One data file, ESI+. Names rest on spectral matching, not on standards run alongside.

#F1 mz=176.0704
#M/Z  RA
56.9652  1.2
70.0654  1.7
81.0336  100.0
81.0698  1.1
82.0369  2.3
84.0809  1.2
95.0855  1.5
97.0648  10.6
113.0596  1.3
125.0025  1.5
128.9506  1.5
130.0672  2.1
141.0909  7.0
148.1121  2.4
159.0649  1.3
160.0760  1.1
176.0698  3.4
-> Ion formula C10H10NO2+; adduct and structure open. RT = 0.7 min

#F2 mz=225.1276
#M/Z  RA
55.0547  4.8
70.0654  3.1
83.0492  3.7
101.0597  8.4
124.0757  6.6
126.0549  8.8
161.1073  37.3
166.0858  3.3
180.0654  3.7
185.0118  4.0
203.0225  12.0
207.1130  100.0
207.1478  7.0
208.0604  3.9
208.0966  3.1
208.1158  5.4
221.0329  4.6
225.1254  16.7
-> Unassigned. RT = 0.9 min

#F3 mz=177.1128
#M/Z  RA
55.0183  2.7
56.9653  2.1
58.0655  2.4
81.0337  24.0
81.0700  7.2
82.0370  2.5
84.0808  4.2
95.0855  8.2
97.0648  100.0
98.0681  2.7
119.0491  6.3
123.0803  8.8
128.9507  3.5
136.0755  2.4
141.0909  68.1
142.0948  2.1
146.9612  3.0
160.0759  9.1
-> Peaks explained: 141.0909 C8H13O2+, 123.0803 C8H11O+, 97.0648 C6H9O+, 95.0855 C7H11+, 81.0700 C6H9+, 81.0337 C5H5O+. Likely formula C8H16O4 ([M+H]+, ion C8H17O4+). RT = 0.7 min.
Candidates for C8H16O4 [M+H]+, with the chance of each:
- CC(O)C1(O)CCC(O)OC1C (in silico) 18%
- 2,3-Dihydropyrenophorolic acid, CC(O)CCC(O)CCC(=O)O 4%
- not listed 78%

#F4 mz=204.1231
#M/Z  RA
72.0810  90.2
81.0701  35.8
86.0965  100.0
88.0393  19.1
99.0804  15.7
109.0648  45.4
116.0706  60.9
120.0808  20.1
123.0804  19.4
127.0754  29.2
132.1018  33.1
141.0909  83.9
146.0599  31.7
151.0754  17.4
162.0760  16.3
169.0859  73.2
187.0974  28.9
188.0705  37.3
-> Ion formula C9H18NO4+; adduct and structure open. RT = 0.8 min

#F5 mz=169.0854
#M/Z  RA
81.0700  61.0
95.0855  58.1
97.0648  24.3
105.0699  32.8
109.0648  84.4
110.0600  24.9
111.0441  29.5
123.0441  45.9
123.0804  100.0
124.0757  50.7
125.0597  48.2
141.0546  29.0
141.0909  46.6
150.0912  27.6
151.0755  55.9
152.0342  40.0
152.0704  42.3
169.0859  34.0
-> Fragments: 123.0804 C8H11O+, 109.0648 C7H9O+. Best formula C9H12O3 as [M+H]+; not identified further. RT = 0.9 min

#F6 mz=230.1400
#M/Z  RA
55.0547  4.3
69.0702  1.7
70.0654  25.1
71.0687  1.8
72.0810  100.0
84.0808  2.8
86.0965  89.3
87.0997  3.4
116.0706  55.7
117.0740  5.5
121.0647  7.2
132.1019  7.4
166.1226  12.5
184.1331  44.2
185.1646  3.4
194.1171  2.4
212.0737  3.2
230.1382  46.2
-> Fragment formulas: 86.0965 C5H12N+, 72.0810 C4H10N+. Likely formula C11H19NO4 ([M+H]+, ion C11H20NO4+). Class: Carboxylic acids and derivatives. RT = 0.9 min

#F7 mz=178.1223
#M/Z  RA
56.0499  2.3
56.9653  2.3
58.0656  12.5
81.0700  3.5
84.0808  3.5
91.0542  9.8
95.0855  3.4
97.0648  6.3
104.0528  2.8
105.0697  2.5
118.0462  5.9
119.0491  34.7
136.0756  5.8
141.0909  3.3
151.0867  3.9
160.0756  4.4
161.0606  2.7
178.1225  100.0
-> Peaks explained: 119.0491 C8H7O+, 58.0656 C3H8N+. Ion formula C11H16NO+; adduct and structure open. RT = 0.9 min

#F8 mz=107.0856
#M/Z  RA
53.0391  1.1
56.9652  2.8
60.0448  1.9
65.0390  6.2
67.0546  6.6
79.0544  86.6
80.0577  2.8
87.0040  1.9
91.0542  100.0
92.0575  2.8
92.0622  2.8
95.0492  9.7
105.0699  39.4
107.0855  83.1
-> Fragments: 91.0542 C7H7+, 79.0544 C6H7+. Ion formula C8H11+; adduct and structure open. RT = 0.9 min

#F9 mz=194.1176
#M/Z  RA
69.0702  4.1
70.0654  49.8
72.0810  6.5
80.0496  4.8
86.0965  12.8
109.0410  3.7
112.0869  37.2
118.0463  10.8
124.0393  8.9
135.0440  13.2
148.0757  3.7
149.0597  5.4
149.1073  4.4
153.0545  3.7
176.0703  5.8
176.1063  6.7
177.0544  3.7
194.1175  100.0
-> Fragments: 176.1063 C11H14NO+, 135.0440 C8H7O2+, 124.0393 C6H6NO2+, 86.0965 C5H12N+, 72.0810 C4H10N+, 70.0654 C4H8N+. Ion formula C11H16NO2+; adduct and structure open. RT = 0.9 min

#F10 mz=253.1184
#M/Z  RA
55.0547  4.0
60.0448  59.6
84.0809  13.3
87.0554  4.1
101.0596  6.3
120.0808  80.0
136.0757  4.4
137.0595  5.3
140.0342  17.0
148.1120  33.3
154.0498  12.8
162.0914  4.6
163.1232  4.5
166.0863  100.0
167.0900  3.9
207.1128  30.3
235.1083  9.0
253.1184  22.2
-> Neutral losses: C3H5NO2 (a serine residue) to 166.0863. Characteristic ions: 120.0808 phenylalanine immonium. Formula C12H16N2O4, ion [M+H]+. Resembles Ser-phe (NC(CO)C(=O)NC(Cc1ccccc1)C(=O)O) but not peak for peak; possibly an isomer. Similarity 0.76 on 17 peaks. RT = 0.9 min

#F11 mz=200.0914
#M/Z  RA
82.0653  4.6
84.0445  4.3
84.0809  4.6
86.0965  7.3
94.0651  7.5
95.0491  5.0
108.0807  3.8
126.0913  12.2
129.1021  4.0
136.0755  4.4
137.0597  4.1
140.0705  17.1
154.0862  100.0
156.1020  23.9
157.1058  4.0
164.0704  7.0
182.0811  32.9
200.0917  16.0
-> Main product ions: 182.0811 C9H12NO3+, 156.1020 C8H14NO2+, 154.0862 C8H12NO2+, 140.0705 C7H10NO2+, 126.0913 C7H12NO+, 94.0651 C6H8N+. Ion formula probably C9H14NO4+. RT = 0.7 min

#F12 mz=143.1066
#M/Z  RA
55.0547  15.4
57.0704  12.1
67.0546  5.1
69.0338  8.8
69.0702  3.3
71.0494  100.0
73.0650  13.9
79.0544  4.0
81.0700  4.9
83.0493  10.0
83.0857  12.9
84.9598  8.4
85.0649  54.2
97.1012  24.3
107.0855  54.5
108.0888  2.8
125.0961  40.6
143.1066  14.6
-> Peaks explained: 107.0855 C8H11+, 71.0494 C4H7O+. Likely formula C8H14O2 ([M+H]+, ion C8H15O2+). RT = 0.9 min

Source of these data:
Organism or sample type: Homo sapiens
Mass spectrometer: Q Exactive
Study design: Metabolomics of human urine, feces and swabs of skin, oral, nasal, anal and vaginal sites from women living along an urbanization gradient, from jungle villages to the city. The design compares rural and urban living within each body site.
Sample metadata: clinical group: healthy; extract: ethanol-water (9:1); material: feces; method: C18 positive ESI, Q Exactive
Study: Amerindians UrbanizationGradient
